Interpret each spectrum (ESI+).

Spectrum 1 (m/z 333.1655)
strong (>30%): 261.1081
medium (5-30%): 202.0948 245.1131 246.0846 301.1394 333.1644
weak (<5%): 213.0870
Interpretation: Unassigned. Observed at 55 s.

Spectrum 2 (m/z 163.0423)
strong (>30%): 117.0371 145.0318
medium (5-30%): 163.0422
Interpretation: Likely formula C6H10O3S ([M+H]+, ion C6H11O3S+). (p = 0.92). Observed at 55 s.
Chance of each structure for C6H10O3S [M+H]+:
3-(acetylthio)isobutyric acid, CC(=O)SCC(C)C(=O)O (0.15)
4-oxo-6-sulfanylhexanoic acid, O=C(O)CCC(=O)CCS (0.04)
other (0.81)
Assigned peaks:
117.0371 C5H9OS+ loss of CH2O2
145.0318 C6H9O2S+ loss of H2O
163.0422 C6H11O3S+ (precursor)

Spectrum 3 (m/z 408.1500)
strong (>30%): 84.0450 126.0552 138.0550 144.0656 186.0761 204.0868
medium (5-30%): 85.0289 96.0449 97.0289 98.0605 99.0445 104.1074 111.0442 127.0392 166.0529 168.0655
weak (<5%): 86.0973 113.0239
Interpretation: Ion formula C16H26NO11+; adduct and structure open. Class: Organooxygen compounds. (p = 0.99). Observed at 55 s.
Chance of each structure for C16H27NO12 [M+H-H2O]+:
COC1OC(CO)C(O)C(OC2OC(C(=O)O)C(OC)C(O)C2O)C1NC(C)=O (0.10)
other (0.90)
Assigned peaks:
84.0450 C4H6NO+
85.0289 C4H5O2+
86.0973 C5H12N+
96.0449 C5H6NO+
97.0289 C5H5O2+
98.0605 C5H8NO+
99.0445 C5H7O2+
104.1074 C5H14NO+
111.0442 C6H7O2+
113.0239 C5H5O3+
126.0552 C6H8NO2+
127.0392 C6H7O3+
138.0550 C7H8NO2+
144.0656 C6H10NO3+
168.0655 C8H10NO3+
186.0761 C8H12NO4+
204.0868 C8H14NO5+

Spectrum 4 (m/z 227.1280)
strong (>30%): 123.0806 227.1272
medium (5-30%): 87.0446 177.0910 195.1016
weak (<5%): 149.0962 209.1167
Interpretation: Likely formula C12H18O4 ([M+H]+, ion C12H19O4+). (p = 0.72). Observed at 46 s.
Assigned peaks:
87.0446 C4H7O2+
177.0910 C11H13O2+ loss of CH6O2
195.1016 C11H15O3+ loss of CH4O
227.1272 C12H19O4+ (precursor)

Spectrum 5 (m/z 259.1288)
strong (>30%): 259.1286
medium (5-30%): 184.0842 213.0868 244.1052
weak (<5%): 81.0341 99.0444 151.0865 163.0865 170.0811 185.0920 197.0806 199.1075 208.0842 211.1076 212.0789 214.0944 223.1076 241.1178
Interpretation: Likely formula C11H18N2O5 ([M+H]+, ion C11H19N2O5+). (p = 0.99). Observed at 52 s.
Chance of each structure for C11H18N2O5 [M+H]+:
aplysiapalythine C, CN=C1CC(O)(CO)CC(NCC(=O)O)=C1OC (0.29)
COC1=C(NC=C(O)CO)CC(O)(CO)CC1=N (in silico) (0.06)
other (0.65)
Assigned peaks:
81.0341 C5H5O+
99.0444 C5H7O2+
151.0865 C8H11N2O+
163.0865 C9H11N2O+ loss of C2H8O4
170.0811 C8H12NO3+ loss of C3H7NO2
184.0842 C8H12N2O3+•
185.0920 C8H13N2O3+ loss of C3H6O2
197.0806 C10H13O4+ loss of CH6N2O
199.1075 C9H15N2O3+ loss of C2H4O2
211.1076 C10H15N2O3+ loss of CH4O2
212.0789 C9H12N2O4+•
213.0868 C9H13N2O4+ loss of C2H6O
223.1076 C11H15N2O3+ loss of 2 H2O
244.1052 C10H16N2O5+•
259.1286 C11H19N2O5+ (precursor)

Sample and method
Source given for the study: environmental samples
Instrument: Q Exactive
Extract: PPL solid-phase extraction
Material: seawater dissolved organic matter
Dataset: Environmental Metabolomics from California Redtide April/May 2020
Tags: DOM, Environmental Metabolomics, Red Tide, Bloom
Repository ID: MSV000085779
